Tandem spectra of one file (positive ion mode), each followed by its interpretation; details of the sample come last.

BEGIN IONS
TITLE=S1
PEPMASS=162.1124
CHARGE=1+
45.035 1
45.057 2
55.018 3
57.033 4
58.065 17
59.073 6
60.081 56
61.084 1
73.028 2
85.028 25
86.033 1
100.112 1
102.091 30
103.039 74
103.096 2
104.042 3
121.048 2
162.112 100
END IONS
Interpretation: Composition C7H16NO3+; not identified further. Elutes at 0.7 min.

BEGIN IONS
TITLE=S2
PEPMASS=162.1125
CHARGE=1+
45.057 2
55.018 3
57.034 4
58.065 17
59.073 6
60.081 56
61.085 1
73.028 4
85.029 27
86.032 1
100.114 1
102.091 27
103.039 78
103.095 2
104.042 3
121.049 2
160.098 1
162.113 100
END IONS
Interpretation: Assigned ions: 103.039 C4H7O3+, 102.091 C5H12NO+, 85.029 C4H5O2+, 60.081 C3H10N+. Composition C7H16NO3+; not identified further. Likely class: Organonitrogen compounds. Elutes at 0.7 min.

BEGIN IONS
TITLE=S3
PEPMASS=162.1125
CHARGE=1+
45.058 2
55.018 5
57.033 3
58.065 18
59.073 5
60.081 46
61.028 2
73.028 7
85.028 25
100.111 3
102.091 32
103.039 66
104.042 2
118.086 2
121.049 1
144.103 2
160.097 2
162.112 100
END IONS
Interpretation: Peaks explained: 103.039 C4H7O3+, 60.081 C3H10N+. Composition C7H16NO3+; not identified further. Elutes at 0.8 min.

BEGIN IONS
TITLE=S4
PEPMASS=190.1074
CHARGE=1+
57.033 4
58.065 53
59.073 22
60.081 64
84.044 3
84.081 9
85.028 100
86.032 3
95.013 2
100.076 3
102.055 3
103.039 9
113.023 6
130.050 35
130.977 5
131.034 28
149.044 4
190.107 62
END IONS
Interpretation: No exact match. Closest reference: CAR 4:0 ([M]+ 232.1543), shifted by -42.0470 (-C3H6). That gives C8H16NO4+. Treat the relationship as a lead only. Elutes at 0.8 min.

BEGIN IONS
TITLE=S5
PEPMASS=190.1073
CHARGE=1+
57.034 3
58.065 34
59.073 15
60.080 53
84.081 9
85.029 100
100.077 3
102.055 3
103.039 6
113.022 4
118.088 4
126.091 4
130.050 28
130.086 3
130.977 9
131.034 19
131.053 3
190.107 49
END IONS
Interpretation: Fragments: 131.034 C5H7O4+, 85.029 C4H5O2+, 84.081 C5H10N+, 60.080 C3H10N+, 58.065 C3H8N+, 57.034 C3H5O+. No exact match. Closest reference: CAR 4:0 ([M]+ 232.1543), shifted by -42.0470 (-C3H6). Ion formula C8H16NO4+. Treat the relationship as a lead only. Elutes at 0.8 min.

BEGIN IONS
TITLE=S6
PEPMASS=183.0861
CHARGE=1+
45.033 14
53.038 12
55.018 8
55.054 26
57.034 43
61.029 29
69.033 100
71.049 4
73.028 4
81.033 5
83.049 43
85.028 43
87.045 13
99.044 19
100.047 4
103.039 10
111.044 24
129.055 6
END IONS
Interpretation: Main product ions: 85.028 C4H5O2+, 83.049 C5H7O+, 69.033 C4H5O+, 61.029 C2H5O2+, 57.034 C3H5O+, 55.054 C4H7+. Level 3: C6H14O6 | [M+H]+ | Mannitol or isomer | OCC(O)C(O)C(O)C(O)CO. Elutes at 0.8 min.

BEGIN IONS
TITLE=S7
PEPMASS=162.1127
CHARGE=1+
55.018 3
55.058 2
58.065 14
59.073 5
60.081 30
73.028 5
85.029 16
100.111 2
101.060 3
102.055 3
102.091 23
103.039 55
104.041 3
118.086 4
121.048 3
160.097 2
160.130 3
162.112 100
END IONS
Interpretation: Peaks explained: 103.039 C4H7O3+, 102.091 C5H12NO+, 85.029 C4H5O2+, 73.028 C3H5O2+, 60.081 C3H10N+, 58.065 C3H8N+. Composition C7H16NO3+; not identified further. Elutes at 0.8 min.

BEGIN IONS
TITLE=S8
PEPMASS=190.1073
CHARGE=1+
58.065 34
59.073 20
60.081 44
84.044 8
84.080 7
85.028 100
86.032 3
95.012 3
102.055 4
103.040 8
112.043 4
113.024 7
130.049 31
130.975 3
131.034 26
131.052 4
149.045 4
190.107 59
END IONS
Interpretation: Peaks explained: 130.049 C5H8NO3+, 85.028 C4H5O2+, 60.081 C3H10N+, 58.065 C3H8N+. Composition C8H16NO4+; not identified further. Elutes at 0.8 min.

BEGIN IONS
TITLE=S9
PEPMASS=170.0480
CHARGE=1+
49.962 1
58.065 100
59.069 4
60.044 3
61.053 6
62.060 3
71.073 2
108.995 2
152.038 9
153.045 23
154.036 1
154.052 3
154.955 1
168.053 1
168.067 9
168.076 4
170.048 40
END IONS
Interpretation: Main product ions: 152.038 C4H10NO3S+, 58.065 C3H8N+. Formula only (level 4): C4H11NO4S, [M+H]+. Elutes at 0.8 min.

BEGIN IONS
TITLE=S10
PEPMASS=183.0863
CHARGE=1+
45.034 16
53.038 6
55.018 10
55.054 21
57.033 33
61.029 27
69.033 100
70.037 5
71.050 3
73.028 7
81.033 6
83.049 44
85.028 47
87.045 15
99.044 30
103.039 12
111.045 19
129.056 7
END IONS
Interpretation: Peaks explained: 85.028 C4H5O2+, 83.049 C5H7O+, 69.033 C4H5O+. Tentative: Mannitol (C6H14O6, [M+H]+), OCC(O)C(O)C(O)C(O)CO, or a close isomer. Class: Organic oxygen compounds / Organooxygen compounds. Elutes at 0.8 min.

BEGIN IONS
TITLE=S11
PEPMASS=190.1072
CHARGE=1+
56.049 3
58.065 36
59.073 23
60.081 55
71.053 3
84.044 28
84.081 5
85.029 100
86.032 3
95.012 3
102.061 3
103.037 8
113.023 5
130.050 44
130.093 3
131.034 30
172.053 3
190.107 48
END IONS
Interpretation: Fragments: 131.034 C5H7O4+, 130.050 C5H8NO3+, 85.029 C4H5O2+, 84.044 C4H6NO+, 60.081 C3H10N+, 58.065 C3H8N+. Composition C8H16NO4+; not identified further. Elutes at 0.9 min.

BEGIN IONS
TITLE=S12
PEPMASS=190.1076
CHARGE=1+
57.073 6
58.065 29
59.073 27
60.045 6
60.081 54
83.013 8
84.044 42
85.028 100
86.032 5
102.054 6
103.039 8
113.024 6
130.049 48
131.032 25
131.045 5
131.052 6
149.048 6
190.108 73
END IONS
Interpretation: Peaks explained: 130.049 C5H8NO3+, 85.028 C4H5O2+, 84.044 C4H6NO+, 60.081 C3H10N+. Composition C8H16NO4+; not identified further. Elutes at 0.9 min.

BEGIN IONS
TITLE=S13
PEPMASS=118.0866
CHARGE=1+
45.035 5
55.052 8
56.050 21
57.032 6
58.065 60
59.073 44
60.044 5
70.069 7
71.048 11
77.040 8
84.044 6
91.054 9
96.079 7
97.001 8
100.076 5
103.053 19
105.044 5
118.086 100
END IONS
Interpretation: Fragment formulas: 100.076 C5H10NO+, 84.044 C4H6NO+, 71.048 C4H7O+, 60.044 C2H6NO+, 58.065 C3H8N+, 56.050 C3H6N+. Composition C5H12NO2+; not identified further. Elutes at 0.9 min.

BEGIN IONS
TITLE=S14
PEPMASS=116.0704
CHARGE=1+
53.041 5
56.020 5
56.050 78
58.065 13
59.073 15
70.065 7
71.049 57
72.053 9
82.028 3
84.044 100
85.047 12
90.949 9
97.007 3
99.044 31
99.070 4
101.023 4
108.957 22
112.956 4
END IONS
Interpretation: Peaks explained: 84.044 C4H6NO+, 56.050 C3H6N+. Composition C5H10NO2+; not identified further. Elutes at 1.0 min.

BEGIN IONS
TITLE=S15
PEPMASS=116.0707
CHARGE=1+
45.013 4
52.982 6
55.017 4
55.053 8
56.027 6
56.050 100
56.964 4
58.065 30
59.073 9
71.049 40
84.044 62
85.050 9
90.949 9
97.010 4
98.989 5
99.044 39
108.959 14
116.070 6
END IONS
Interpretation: Fragment formulas: 99.044 C5H7O2+, 84.044 C4H6NO+, 71.049 C4H7O+, 56.050 C3H6N+. Likely formula C5H9NO2 ([M+H]+, ion C5H10NO2+). Elutes at 1.0 min.
Chance of each structure for C5H9NO2 [M+H]+: 5% 2-methoxy-3,4-dihydro-2H-pyrrol-5-ol, COC1CCC(O)=N1; 5% methyl (E)-4-aminobut-2-enoate, COC(=O)C=CCN; 90% not listed

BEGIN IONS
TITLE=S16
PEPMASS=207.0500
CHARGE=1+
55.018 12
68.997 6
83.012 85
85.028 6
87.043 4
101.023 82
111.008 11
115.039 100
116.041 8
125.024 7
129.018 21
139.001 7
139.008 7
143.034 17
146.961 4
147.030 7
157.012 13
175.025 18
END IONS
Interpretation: Likely formula C7H10O7 ([M+H]+, ion C7H11O7+). Elutes at 1.0 min.

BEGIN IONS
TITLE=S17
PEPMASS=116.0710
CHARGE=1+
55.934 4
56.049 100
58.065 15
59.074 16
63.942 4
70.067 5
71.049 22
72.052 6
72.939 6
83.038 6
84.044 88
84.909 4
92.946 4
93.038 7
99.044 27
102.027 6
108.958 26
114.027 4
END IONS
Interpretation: Assigned ions: 84.044 C4H6NO+, 56.049 C3H6N+. Likely formula C5H9NO2 ([M+H]+, ion C5H10NO2+). Elutes at 1.0 min.
Chance of each structure for C5H9NO2 [M+H]+: 5% 2-methoxy-3,4-dihydro-2H-pyrrol-5-ol, COC1CCC(O)=N1; 5% methyl (E)-4-aminobut-2-enoate, COC(=O)C=CCN; 90% not listed

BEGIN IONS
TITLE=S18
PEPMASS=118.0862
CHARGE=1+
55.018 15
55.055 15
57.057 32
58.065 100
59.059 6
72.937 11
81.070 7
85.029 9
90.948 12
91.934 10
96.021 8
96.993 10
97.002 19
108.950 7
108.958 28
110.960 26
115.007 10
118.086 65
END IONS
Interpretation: Fragment formulas: 58.065 C3H8N+, 55.055 C4H7+, 55.018 C3H3O+. Composition C5H12NO2+; not identified further. Elutes at 2.6 min.

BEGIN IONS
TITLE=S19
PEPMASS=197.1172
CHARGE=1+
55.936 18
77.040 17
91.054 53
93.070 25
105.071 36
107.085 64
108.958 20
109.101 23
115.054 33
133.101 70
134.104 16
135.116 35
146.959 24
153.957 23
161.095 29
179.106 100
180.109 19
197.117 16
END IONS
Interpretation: Assigned ions: 179.106 C11H15O2+, 133.101 C10H13+, 107.085 C8H11+, 91.054 C7H7+. Likely formula C11H16O3 ([M+H]+, ion C11H17O3+). Elutes at 5.9 min.
Chance of each structure for C11H16O3 [M+H]+: 47% Loliolide, CC1(C)CC(O)CC2(C)OC(=O)C=C12; 8% 2-hydroxy-8-methyl-10-oxatricyclo[5.4.0.04,8]undecan-9-one, CC12C(=O)OCC3C(O)CC1CCC32; 6% 8-hydroxy-5,5-dimethyl-4-oxatricyclo[5.2.1.02,6]decan-3-one, CC1(C)OC(=O)C2C3CC(O)C(C3)C21; 3% CC(C)(O)C1C2CC3OC(=O)C1C3C2; 36% not listed

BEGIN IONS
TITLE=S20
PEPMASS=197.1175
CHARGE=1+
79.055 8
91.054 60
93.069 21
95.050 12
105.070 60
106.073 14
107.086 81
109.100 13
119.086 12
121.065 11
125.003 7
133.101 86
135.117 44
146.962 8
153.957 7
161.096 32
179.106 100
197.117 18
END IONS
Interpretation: The precursor loses H2O (water) to 179.106. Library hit: Loliolide; C11H16O3; [M+H]+; CC1(C)CC(O)CC2(C)OC(=O)C=C12. Elutes at 6.0 min.

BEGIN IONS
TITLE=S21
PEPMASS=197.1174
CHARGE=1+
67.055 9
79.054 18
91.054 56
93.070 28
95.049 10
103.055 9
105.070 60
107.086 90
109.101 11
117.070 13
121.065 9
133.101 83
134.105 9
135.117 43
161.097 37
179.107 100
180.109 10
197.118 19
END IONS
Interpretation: The precursor loses H2O (water) to 179.107. C11H16O3, seen as [M+H]+. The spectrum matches Loliolide, CC1(C)CC(O)CC2(C)OC(=O)C=C12 (MSI level 2). Belongs to Organoheterocyclic compounds > Benzofurans. Elutes at 6.0 min.

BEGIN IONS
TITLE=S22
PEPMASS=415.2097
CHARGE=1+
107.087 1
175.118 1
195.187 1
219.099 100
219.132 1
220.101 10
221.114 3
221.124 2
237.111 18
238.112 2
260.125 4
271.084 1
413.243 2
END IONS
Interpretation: Composition C22H32NaO6+; not identified further. Likely class: Pyrans. Elutes at 6.0 min.

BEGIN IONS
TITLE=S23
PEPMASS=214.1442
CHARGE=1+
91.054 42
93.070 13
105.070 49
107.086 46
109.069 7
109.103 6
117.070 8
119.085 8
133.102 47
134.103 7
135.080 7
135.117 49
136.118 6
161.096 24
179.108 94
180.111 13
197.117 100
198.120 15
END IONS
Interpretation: Likely formula C11H16O3 ([M+NH4]+, ion C11H20NO3+). Elutes at 6.0 min.
Chance of each structure for C11H16O3 [M+NH4]+: 49% Loliolide, CC1(C)CC(O)CC2(C)OC(=O)C=C12; 12% 8-hydroxy-5,5-dimethyl-4-oxatricyclo[5.2.1.02,6]decan-3-one, CC1(C)OC(=O)C2C3CC(O)C(C3)C21; 39% not listed

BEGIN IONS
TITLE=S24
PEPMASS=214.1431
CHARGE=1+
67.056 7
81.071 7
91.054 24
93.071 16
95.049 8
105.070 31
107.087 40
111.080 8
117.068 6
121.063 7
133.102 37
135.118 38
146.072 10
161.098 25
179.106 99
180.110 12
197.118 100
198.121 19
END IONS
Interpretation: Fragment formulas: 197.118 C11H17O3+, 179.106 C11H15O2+, 135.118 C10H15+. Likely formula C11H16O3 ([M+NH4]+, ion C11H20NO3+). Elutes at 6.1 min.
Chance of each structure for C11H16O3 [M+NH4]+: 48% Loliolide, CC1(C)CC(O)CC2(C)OC(=O)C=C12; 12% 8-hydroxy-5,5-dimethyl-4-oxatricyclo[5.2.1.02,6]decan-3-one, CC1(C)OC(=O)C2C3CC(O)C(C3)C21; 40% not listed

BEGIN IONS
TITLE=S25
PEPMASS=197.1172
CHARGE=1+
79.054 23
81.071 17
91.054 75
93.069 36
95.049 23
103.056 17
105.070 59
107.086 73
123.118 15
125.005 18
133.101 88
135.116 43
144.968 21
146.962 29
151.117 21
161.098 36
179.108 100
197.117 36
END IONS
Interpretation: Composition C11H17O3+; not identified further. Elutes at 6.1 min.

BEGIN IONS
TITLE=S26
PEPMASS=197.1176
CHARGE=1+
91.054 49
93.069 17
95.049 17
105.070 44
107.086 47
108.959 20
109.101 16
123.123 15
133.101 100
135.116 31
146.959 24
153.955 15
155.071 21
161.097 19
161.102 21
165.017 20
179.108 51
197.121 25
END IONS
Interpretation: Main product ions: 179.108 C11H15O2+, 133.101 C10H13+. Likely formula C11H16O3 ([M+H]+, ion C11H17O3+). Elutes at 6.1 min.
Chance of each structure for C11H16O3 [M+H]+: 47% Loliolide, CC1(C)CC(O)CC2(C)OC(=O)C=C12; 8% 2-hydroxy-8-methyl-10-oxatricyclo[5.4.0.04,8]undecan-9-one, CC12C(=O)OCC3C(O)CC1CCC32; 6% 8-hydroxy-5,5-dimethyl-4-oxatricyclo[5.2.1.02,6]decan-3-one, CC1(C)OC(=O)C2C3CC(O)C(C3)C21; 3% CC(C)(O)C1C2CC3OC(=O)C1C3C2; 36% not listed

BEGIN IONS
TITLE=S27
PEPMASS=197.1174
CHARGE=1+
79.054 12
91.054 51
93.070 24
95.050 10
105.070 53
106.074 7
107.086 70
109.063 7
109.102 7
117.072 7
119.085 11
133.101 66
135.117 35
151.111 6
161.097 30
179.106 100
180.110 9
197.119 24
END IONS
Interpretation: The precursor loses H2O (water) to 179.106. Neutral formula C11H16O3 ([M+H]+); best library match Loliolide, SMILES CC1(C)CC(O)CC2(C)OC(=O)C=C12. Elutes at 6.3 min.

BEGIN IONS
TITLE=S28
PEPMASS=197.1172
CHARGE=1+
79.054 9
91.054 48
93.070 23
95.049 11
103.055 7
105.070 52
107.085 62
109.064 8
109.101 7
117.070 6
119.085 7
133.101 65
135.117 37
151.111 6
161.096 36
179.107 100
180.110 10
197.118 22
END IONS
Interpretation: Putatively Loliolide (C11H16O3, [M+H]+): CC1(C)CC(O)CC2(C)OC(=O)C=C12. Elutes at 6.3 min.

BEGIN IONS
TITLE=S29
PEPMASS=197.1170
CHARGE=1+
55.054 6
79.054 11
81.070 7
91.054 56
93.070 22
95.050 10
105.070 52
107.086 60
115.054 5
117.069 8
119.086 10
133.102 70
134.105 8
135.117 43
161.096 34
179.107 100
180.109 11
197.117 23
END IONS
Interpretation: Fragment formulas: 179.107 C11H15O2+, 133.102 C10H13+, 107.086 C8H11+, 91.054 C7H7+. Level 2: Loliolide | C11H16O3 | [M+H]+ | C12=CC(=O)OC1(C)CC(O)CC2(C)C. Elutes at 6.3 min.

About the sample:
Sample origin: Dictyotales
Instrument: UHPLC-ESI-MS qTof
Study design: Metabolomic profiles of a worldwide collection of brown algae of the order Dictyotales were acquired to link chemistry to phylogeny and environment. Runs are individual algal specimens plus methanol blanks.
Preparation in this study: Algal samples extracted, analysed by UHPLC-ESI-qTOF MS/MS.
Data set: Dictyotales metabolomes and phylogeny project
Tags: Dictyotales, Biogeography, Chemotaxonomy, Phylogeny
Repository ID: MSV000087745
